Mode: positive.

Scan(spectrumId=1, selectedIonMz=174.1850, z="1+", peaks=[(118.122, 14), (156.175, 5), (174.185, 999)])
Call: Likely formula C10H23NO ([M+H]+, ion C10H24NO+). Eluted at 2.9 min.
Fragment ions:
118.122 = C6H16NO+
156.175 = C10H22N+
174.185 = C10H24NO+ precursor
Possible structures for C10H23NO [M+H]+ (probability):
2-(dibutylamino)ethanol, CCCCN(CCO)CCCC (0.21)
not listed (0.79)

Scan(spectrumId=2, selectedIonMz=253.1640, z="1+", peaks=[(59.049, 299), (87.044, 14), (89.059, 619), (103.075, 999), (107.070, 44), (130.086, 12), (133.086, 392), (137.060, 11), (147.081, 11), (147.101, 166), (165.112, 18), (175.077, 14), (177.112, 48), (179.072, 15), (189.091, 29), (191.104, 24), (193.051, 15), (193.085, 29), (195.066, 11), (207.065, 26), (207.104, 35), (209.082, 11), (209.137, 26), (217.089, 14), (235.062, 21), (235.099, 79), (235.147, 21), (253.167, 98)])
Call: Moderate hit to 2,5,8,11,14-Pentaoxahexadecan-16-ol, COCCOCCOCCOCCOCCO; C11H24O6 as [M+H]+. The formula is firmer than the structure. Class: Organic oxygen compounds > Organooxygen compounds. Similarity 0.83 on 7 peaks. Eluted at 3.0 min.
Fragment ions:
59.049 = C3H7O+
87.044 = C4H7O2+
89.059 = C4H9O2+
103.075 = C5H11O2+
133.086 = C6H13O3+
147.101 = C7H15O3+
177.112 = C8H17O4+
253.167 = C11H25O6+ precursor

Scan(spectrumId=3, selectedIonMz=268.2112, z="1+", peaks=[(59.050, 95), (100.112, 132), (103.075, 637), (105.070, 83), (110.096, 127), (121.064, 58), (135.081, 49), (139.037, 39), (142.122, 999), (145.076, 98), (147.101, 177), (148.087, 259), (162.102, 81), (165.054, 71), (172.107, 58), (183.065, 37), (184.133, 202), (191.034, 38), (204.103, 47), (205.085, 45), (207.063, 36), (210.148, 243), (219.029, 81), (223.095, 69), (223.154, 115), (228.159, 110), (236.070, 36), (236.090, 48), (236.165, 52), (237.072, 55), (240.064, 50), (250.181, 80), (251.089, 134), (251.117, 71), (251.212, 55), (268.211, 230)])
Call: The ion is C12H30NO5+. This ion alone may not settle the call. Eluted at 3.4 min.
Fragment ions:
59.050 = C3H7O+
103.075 = C5H11O2+
105.070 = C8H9+
121.064 = C8H9O+
135.081 = C9H11O+
147.101 = C7H15O3+
184.133 = C10H18NO2+
223.154 = C10H23O5+
268.211 = C12H30NO5+ precursor

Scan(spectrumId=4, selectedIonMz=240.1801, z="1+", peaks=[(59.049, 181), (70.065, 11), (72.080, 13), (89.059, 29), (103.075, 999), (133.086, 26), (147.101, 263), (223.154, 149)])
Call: [M+NH4]+ of C10H22O5: Tetraglyme, COCCOCCOCCOCCOC. Likely class: Organooxygen compounds. Eluted at 3.4 min.
Fragment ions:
59.049 = C3H7O+
103.075 = C5H11O2+ (*CCOCCOC)
147.101 = C7H15O3+ (*CCOCCOCCOC)
223.154 = C10H23O5+
Possible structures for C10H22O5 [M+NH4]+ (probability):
Tetraglyme, COCCOCCOCCOCCOC (0.98)
not listed (0.02)

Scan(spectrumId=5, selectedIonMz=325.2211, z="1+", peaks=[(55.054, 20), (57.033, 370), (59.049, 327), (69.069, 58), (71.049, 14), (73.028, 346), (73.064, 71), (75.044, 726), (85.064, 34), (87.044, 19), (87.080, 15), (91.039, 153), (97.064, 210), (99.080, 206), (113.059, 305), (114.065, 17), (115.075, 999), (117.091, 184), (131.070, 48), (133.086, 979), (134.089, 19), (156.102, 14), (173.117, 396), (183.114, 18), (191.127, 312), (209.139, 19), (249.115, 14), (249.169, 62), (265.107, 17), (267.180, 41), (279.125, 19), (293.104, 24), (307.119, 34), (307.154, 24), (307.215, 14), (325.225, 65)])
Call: Likely formula C15H32O7 ([M+H]+, ion C15H33O7+). Eluted at 3.9 min.
Fragment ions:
57.033 = C3H5O+
59.049 = C3H7O+
69.069 = C5H9+
73.028 = C3H5O2+
73.064 = C4H9O+
75.044 = C3H7O2+
91.039 = C3H7O3+
97.064 = C6H9O+
99.080 = C6H11O+
113.059 = C6H9O2+
115.075 = C6H11O2+
117.091 = C6H13O2+
131.070 = C6H11O3+
133.086 = C6H13O3+
173.117 = C9H17O3+
191.127 = C9H19O4+
249.169 = C12H25O5+
267.180 = C12H27O6+
325.225 = C15H33O7+ precursor
Possible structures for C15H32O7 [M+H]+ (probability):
CC(O)COCC(COCC(C)OCC(C)O)OCC(C)O (0.12)
CC(O)COC(C)COCC(O)COC(C)COC(C)CO (0.05)
not listed (0.83)

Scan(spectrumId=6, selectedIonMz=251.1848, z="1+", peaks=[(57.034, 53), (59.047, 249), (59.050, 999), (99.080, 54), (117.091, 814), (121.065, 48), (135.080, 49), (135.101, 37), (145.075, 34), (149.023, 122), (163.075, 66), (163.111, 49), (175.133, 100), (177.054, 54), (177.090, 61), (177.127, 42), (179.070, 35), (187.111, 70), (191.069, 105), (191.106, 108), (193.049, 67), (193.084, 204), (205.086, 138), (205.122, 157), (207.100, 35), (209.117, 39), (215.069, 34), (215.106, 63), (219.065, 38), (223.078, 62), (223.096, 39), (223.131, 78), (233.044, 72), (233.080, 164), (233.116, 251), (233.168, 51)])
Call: Likely formula C12H26O5 ([M+H]+, ion C12H27O5+). Eluted at 4.1 min.
Fragment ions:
57.034 = C3H5O+
59.050 = C3H7O+
99.080 = C6H11O+
117.091 = C6H13O2+
121.065 = C8H9O+
135.080 = C9H11O+
163.111 = C11H15O+
175.133 = C9H19O3+
Possible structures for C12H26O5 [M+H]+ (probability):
Tetrapropylene glycol, CC(O)COC(C)COC(C)COC(C)CO (0.20)
CC(O)COCC(C)OC(C)COCC(C)O (0.05)
CC(O)COC(C)COCC(C)OCC(C)O (0.04)
1-[2-[2-(2-hydroxypropoxy)propoxy]propoxy]propan-2-ol, CC(O)COCC(C)OCC(C)OCC(C)O (0.04)
not listed (0.67)

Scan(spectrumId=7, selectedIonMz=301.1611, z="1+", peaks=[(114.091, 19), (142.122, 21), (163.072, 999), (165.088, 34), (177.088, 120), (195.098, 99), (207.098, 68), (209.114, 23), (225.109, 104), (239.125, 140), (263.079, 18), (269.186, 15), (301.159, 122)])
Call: Likely formula C11H20N6O4 ([M+H]+, ion C11H21N6O4+). Eluted at 4.3 min.
Fragment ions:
163.072 = C6H7N6+
195.098 = C7H11N6O+
207.098 = C8H11N6O+
225.109 = C8H13N6O2+
239.125 = C9H15N6O2+
301.159 = C11H21N6O4+ precursor
Possible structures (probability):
COCNc1nc(N(CO)COC)nc(N(CO)COC)n1 as [M+H-H2O]+ (0.18)
COCNc1nc(NC(C)=O)nc(N(COC)COC)n1 as [M+H]+ (0.07)
COCN(CO)c1nc(NCO)nc(N(COC)COC)n1 as [M+H-H2O]+ (0.06)
COCNc1nc(N(C)COC)nc(N(C=O)COC)n1 as [M+H]+ (0.04)
not listed (0.65)

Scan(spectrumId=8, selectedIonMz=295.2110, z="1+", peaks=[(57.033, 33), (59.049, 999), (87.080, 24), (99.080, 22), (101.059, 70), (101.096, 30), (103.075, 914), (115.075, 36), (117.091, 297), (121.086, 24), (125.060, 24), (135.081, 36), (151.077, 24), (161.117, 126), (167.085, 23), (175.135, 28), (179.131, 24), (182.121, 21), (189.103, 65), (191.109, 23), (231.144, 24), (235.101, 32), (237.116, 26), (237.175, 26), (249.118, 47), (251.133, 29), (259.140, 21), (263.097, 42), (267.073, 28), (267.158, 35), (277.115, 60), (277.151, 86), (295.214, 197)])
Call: Likely formula C14H30O6 ([M+H]+, ion C14H31O6+). Likely class: Organooxygen compounds. Eluted at 4.4 min.
Fragment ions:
59.049 = C3H7O+
101.059 = C5H9O2+
103.075 = C5H11O2+
117.091 = C6H13O2+
161.117 = C8H17O3+
295.214 = C14H31O6+ precursor
Possible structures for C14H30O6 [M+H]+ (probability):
CC(O)COC(C)COC(C)COC(C)COCCO (in silico) (0.11)
not listed (0.89)

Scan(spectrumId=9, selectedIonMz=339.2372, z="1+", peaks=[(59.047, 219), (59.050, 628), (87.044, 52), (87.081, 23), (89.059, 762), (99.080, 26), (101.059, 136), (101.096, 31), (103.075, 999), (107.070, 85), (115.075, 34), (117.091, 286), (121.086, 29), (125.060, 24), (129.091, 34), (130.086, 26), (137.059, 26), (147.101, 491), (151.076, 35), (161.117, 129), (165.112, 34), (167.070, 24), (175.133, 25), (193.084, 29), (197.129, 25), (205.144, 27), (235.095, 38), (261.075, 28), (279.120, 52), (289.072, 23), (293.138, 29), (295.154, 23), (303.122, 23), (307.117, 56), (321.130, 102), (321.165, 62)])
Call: Likely formula C16H34O7 ([M+H]+, ion C16H35O7+). Likely class: Organooxygen compounds. Eluted at 4.6 min.
Fragment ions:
59.050 = C3H7O+
87.044 = C4H7O2+
89.059 = C4H9O2+
101.059 = C5H9O2+
103.075 = C5H11O2+
107.070 = C4H11O3+
117.091 = C6H13O2+
147.101 = C7H15O3+
161.117 = C8H17O3+

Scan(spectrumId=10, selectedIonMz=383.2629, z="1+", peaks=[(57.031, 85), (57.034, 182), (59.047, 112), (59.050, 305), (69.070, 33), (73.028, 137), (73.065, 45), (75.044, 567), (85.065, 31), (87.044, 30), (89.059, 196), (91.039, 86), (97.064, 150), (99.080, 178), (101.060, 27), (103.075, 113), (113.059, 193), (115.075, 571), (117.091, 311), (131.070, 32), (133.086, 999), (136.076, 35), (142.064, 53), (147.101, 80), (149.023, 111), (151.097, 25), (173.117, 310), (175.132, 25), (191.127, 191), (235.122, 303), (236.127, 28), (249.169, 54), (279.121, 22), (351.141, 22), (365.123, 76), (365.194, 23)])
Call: Likely formula C18H38O8 ([M+H]+, ion C18H39O8+). Likely class: Organooxygen compounds. Eluted at 4.8 min.
Fragment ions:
59.050 = C3H7O+
73.028 = C3H5O2+
73.065 = C4H9O+
75.044 = C3H7O2+
89.059 = C4H9O2+
91.039 = C3H7O3+
97.064 = C6H9O+
99.080 = C6H11O+
103.075 = C5H11O2+
113.059 = C6H9O2+
115.075 = C6H11O2+
117.091 = C6H13O2+
133.086 = C6H13O3+
147.101 = C7H15O3+
173.117 = C9H17O3+
191.127 = C9H19O4+
249.169 = C12H25O5+

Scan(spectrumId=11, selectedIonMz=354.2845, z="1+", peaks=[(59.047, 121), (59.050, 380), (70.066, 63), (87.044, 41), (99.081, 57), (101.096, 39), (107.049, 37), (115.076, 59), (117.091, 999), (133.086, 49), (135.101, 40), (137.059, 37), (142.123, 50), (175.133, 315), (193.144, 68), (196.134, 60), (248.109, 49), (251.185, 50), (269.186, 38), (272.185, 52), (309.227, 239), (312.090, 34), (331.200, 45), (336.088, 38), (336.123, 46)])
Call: Likely formula C17H36O6 ([M+NH4]+, ion C17H40NO6+). Likely class: Organooxygen compounds. Eluted at 4.9 min.
Fragment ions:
59.050 = C3H7O+
87.044 = C4H7O2+
99.081 = C6H11O+
115.076 = C6H11O2+
117.091 = C6H13O2+
133.086 = C6H13O3+
135.101 = C6H15O3+
175.133 = C9H19O3+
193.144 = C9H21O4+
251.185 = C12H27O5+
309.227 = C15H33O6+
Possible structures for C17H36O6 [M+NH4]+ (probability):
CCOCC(C)OCC(C)OCC(C)OCC(C)OCC(C)O (0.19)
CCOC(C)COC(C)COC(C)COC(C)COC(C)CO (0.14)
not listed (0.67)

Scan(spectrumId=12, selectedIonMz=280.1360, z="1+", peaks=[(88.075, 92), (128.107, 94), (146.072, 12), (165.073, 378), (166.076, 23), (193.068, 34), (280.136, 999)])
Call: [M+H]+ of C15H21NO2S: 2-Methyl-4'-(methylthio)-2-morpholinopropiophenone, CSc1ccc(C(=O)C(C)(C)N2CCOCC2)cc1. Likely class: Benzene and substituted derivatives. Eluted at 5.0 min.
Fragment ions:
88.075 = C4H10NO+ (*N1CCOCC1)
128.107 = C7H14NO+ (*C(C)(C)N1CCOCC1)
165.073 = C10H13S+
193.068 = C11H13OS+ (*C(C)(C)C(=O)c1ccc(SC)cc1)
280.136 = C15H22NO2S+ precursor
Possible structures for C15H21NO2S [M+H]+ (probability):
2-Methyl-4'-(methylthio)-2-morpholinopropiophenone, CSc1ccc(C(=O)C(C)(C)N2CCOCC2)cc1 (1.00)
not listed (0.00)

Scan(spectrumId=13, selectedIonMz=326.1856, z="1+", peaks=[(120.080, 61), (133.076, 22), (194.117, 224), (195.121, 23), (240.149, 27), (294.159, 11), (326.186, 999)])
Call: Likely formula C19H23N3O2 ([M+H]+, ion C19H24N3O2+). Eluted at 5.1 min.
Fragment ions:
120.080 = C8H10N+
133.076 = C8H9N2+
194.117 = C11H16NO2+
240.149 = C15H18N3+
294.159 = C18H20N3O+
326.186 = C19H24N3O2+ precursor

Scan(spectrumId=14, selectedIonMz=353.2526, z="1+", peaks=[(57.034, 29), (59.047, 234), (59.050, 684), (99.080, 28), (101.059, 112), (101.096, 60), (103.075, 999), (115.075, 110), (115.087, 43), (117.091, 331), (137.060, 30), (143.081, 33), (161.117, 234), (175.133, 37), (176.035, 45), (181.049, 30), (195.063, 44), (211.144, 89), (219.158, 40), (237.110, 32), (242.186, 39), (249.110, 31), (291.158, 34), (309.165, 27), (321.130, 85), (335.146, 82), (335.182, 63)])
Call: Likely formula C17H36O7 ([M+H]+, ion C17H37O7+). Likely class: Organooxygen compounds. Eluted at 5.2 min.
Fragment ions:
59.050 = C3H7O+
101.059 = C5H9O2+
101.096 = C6H13O+
103.075 = C5H11O2+
115.075 = C6H11O2+
117.091 = C6H13O2+
161.117 = C8H17O3+
219.158 = C11H23O4+
Possible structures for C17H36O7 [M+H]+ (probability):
CC(O)COC(C)COC(C)COC(C)COC(C)COC(C)O (0.09)
CC(O)COC(C)COC(C)COC(C)COC(C)COCCO (in silico) (0.03)
not listed (0.88)

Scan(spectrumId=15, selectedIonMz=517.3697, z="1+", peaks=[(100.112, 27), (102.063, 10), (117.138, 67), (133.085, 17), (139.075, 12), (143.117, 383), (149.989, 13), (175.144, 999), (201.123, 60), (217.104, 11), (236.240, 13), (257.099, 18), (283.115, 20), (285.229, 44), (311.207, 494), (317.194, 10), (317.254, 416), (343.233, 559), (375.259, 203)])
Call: Likely formula C24H48N6O6 ([M+H]+, ion C24H49N6O6+). Eluted at 5.4 min.
Fragment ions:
117.138 = C6H17N2+
143.117 = C7H15N2O+
175.144 = C8H19N2O2+
201.123 = C9H17N2O3+
311.207 = C15H27N4O3+
317.254 = C15H33N4O3+
343.233 = C16H31N4O4+
375.259 = C17H35N4O5+
Possible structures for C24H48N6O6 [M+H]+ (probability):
COC(=O)NCCCCCCNC(=O)NCCCCCCNC(=O)NCCCCCCNC(=O)OC (in silico) (0.21)
not listed (0.79)

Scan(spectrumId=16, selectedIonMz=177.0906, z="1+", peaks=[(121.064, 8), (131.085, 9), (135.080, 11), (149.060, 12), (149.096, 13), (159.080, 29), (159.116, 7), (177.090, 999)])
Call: The ion is C11H13O2+. Eluted at 5.4 min.
Fragment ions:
121.064 = C8H9O+
131.085 = C10H11+
135.080 = C9H11O+
149.060 = C9H9O2+
149.096 = C10H13O+
159.080 = C11H11O+
177.090 = C11H13O2+ precursor

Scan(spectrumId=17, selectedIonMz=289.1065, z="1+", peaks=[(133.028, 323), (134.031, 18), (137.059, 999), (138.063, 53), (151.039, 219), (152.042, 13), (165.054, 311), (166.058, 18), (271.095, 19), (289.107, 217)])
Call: Likely formula C16H16O5 ([M+H]+, ion C16H17O5+). Likely class: Stilbenes. Eluted at 5.5 min.
Fragment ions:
133.028 = C8H5O2+
137.059 = C8H9O2+
151.039 = C8H7O3+
165.054 = C9H9O3+
289.107 = C16H17O5+ precursor
Possible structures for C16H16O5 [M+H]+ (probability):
1,2-bis(4-hydroxy-3-methoxyphenyl)ethanone, COc1cc(CC(=O)c2ccc(O)c(OC)c2)ccc1O (0.23)
COc1ccc(C(=O)Cc2ccc(O)c(OC)c2)c(O)c1 (0.03)
not listed (0.74)

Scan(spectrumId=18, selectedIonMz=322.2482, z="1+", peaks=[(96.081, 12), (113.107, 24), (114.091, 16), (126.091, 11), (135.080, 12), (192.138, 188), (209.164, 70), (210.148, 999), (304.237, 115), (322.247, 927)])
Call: Likely formula C18H31N3O2 ([M+H]+, ion C18H32N3O2+). Eluted at 5.5 min.
Fragment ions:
192.138 = C12H18NO+
209.164 = C12H21N2O+
210.148 = C12H20NO2+
304.237 = C18H30N3O+
322.247 = C18H32N3O2+ precursor

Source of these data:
Source given for the study: environmental samples
MS platform: LTQ Orbitrap Elite
Sample metadata: material: sea spray aerosol on filter
Dataset: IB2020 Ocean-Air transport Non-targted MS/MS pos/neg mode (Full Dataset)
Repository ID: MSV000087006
